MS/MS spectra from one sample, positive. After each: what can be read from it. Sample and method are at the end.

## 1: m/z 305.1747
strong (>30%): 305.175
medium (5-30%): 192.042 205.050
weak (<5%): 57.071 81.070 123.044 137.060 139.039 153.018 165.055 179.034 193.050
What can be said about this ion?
Fragment formulas: 205.050 C11H9O4+, 193.050 C10H9O4+, 179.034 C9H7O4+, 165.055 C9H9O3+, 153.018 C7H5O4+, 139.039 C7H7O3+. Composition C18H25O4+; not identified further. CE 27.5.

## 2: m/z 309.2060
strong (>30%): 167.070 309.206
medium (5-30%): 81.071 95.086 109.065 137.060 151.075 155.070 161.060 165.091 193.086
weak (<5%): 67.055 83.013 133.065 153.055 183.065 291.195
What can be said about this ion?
Peaks explained: 193.086 C11H13O3+, 167.070 C9H11O3+, 165.091 C10H13O2+, 137.060 C8H9O2+, 109.065 C7H9O+, 81.071 C6H9+. Ion formula probably C18H29O4+. CE 27.5.

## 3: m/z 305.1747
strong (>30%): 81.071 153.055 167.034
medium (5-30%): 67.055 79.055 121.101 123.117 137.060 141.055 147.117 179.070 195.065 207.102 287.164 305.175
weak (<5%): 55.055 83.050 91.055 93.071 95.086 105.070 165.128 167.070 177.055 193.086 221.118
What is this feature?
Main product ions: 167.034 C8H7O4+, 153.055 C8H9O3+, 81.071 C6H9+, 67.055 C5H7+. Composition C18H25O4+; not identified further. CE 27.5.

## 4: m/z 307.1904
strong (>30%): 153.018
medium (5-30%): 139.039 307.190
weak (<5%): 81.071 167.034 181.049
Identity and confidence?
Fragment formulas: 153.018 C7H5O4+, 139.039 C7H7O3+. Composition C18H27O4+; not identified further. CE 27.5.

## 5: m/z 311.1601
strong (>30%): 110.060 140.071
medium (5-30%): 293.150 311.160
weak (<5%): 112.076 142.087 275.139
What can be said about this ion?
Composition C15H23N2O5+; not identified further. CE 27.5.

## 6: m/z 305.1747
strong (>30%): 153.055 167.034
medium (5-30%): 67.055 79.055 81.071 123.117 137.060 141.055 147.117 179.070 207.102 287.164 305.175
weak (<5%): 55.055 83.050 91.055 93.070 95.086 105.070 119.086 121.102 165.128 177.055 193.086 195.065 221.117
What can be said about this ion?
Assigned ions: 167.034 C8H7O4+, 153.055 C8H9O3+, 81.071 C6H9+, 67.055 C5H7+. Composition C18H25O4+; not identified further. CE 27.5.

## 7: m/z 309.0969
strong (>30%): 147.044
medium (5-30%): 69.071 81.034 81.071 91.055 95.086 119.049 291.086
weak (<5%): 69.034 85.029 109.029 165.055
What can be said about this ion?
Fragments: 147.044 C9H7O2+, 119.049 C8H7O+, 91.055 C7H7+, 81.034 C5H5O+. Composition C15H17O7+; not identified further. Likely class: Cinnamic acids and derivatives. CE 27.5.

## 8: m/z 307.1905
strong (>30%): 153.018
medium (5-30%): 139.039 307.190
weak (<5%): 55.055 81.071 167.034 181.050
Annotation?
Fragment formulas: 181.050 C9H9O4+, 167.034 C8H7O4+, 153.018 C7H5O4+, 139.039 C7H7O3+. Composition C18H27O4+; not identified further. CE 27.5.

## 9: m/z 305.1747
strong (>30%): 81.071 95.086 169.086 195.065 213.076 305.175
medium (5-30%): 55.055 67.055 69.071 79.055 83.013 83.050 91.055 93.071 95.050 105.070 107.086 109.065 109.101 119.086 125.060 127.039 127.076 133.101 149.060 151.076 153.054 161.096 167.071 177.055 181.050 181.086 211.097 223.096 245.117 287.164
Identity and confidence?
Peaks explained: 195.065 C10H11O4+, 169.086 C9H13O3+, 95.086 C7H11+, 81.071 C6H9+. Composition C18H25O4+; not identified further. CE 27.5.

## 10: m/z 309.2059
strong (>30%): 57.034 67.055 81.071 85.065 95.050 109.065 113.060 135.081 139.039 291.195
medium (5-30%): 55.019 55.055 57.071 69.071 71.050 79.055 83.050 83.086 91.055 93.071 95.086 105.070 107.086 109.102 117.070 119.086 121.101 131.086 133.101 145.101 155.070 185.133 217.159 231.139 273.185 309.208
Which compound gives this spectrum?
Main product ions: 291.195 C18H27O3+, 113.060 C6H9O2+, 109.065 C7H9O+, 95.050 C6H7O+, 67.055 C5H7+, 57.034 C3H5O+. Composition C18H29O4+; not identified further. CE 27.5.
Structure candidates for C18H28O4 [M+H]+, most likely first: 9-L1-PhytoP (LMFA02030005), CCC1=C(C=CC(O)CCCCCCCC(=O)O)CCC1=O (11%) | other (89%)

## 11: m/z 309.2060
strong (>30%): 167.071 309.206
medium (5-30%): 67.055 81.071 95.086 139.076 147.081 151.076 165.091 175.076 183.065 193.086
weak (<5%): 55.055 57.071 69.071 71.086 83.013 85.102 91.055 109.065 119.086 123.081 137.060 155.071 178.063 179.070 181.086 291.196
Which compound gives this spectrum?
Assigned ions: 193.086 C11H13O3+, 183.065 C9H11O4+, 167.071 C9H11O3+, 151.076 C9H11O2+, 147.081 C10H11O+, 81.071 C6H9+. Ion C18H29O4+, likely [M+H]+ of C18H28O4; structure open. CE 27.5.
Structure candidates for C18H28O4 [M+H]+, most likely first: 3-decyl-2,5-dimethoxycyclohexa-2,5-diene-1,4-dione, CCCCCCCCCCC1=C(OC)C(=O)C=C(OC)C1=O (14%) | COC1=CC(=O)C(C)=C(CCCCCCCCCCO)C1=O (11%) | 2,3-dimethoxy-5-methyl-6-nonylcyclohexa-2,5-diene-1,4-dione, CCCCCCCCCC1=C(C)C(=O)C(OC)=C(OC)C1=O (11%) | COC1=CC(=O)C(CCCCCCCCCCO)=C(C)C1=O (9%) | 3-decyl-4,5-dimethoxycyclohexa-3,5-diene-1,2-dione, CCCCCCCCCCC1=C(OC)C(OC)=CC(=O)C1=O (6%) | other (49%)

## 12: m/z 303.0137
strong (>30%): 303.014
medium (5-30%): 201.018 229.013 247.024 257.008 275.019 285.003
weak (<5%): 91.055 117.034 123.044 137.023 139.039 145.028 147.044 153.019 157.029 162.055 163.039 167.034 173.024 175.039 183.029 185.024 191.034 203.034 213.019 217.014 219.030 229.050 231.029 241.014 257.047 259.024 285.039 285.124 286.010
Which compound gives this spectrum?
Fragment formulas: 275.019 C13H7O7+, 259.024 C13H7O6+, 247.024 C12H7O6+, 231.029 C12H7O5+. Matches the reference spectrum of Ellagic acid. Formula C14H6O8, ion [M+H]+, structure O=c1oc2c(O)c(O)cc3c(=O)oc4c(O)c(O)cc1c4c23. Class: Phenylpropanoids and polyketides > Tannins. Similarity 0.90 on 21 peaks. CE 27.5.

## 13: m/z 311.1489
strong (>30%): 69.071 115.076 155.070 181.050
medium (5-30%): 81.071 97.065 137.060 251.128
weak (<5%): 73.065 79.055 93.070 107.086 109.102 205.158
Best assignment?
Assigned ions: 181.050 C9H9O4+, 155.070 C8H11O3+, 115.076 C6H11O2+. Ion C16H23O6+, likely [M+H]+ of C16H22O6; structure open. CE 27.5.

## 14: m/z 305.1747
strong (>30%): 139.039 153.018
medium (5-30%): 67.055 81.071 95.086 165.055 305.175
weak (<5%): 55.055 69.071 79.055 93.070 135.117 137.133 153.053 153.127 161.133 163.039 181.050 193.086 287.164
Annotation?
Assigned ions: 153.018 C7H5O4+, 139.039 C7H7O3+, 95.086 C7H11+, 81.071 C6H9+. Composition C18H25O4+; not identified further. CE 27.5.

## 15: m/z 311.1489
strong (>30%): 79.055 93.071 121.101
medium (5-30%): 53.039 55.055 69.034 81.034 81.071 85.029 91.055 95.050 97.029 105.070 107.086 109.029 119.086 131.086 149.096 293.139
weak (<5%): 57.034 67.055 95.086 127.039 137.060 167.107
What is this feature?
Peaks explained: 121.101 C9H13+, 93.071 C7H9+. Composition C16H23O6+; not identified further. CE 27.5.

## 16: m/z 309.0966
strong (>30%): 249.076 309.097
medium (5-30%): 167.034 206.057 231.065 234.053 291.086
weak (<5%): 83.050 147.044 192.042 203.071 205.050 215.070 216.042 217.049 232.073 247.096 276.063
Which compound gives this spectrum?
Assigned ions: 291.086 C15H15O6+, 249.076 C13H13O5+, 231.065 C13H11O4+, 167.034 C8H7O4+. Composition C15H17O7+; not identified further. Likely class: Benzopyrans. CE 27.5.

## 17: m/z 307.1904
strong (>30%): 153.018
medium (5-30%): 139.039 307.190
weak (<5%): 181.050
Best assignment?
Main product ions: 153.018 C7H5O4+, 139.039 C7H7O3+. Composition C18H27O4+; not identified further. CE 27.5.

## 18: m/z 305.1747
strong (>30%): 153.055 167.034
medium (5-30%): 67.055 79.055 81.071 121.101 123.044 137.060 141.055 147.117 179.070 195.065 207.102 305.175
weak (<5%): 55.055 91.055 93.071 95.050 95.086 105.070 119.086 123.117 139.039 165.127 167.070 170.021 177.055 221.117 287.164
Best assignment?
Peaks explained: 167.034 C8H7O4+, 153.055 C8H9O3+. Composition C18H25O4+; not identified further. CE 27.5.

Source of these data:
Source given for the study: Syzygium hancei
Mass spectrometer: Q Exactive
Dataset: Reference metabolome of Syzygium hancei, several tissues, redundant spectra removed
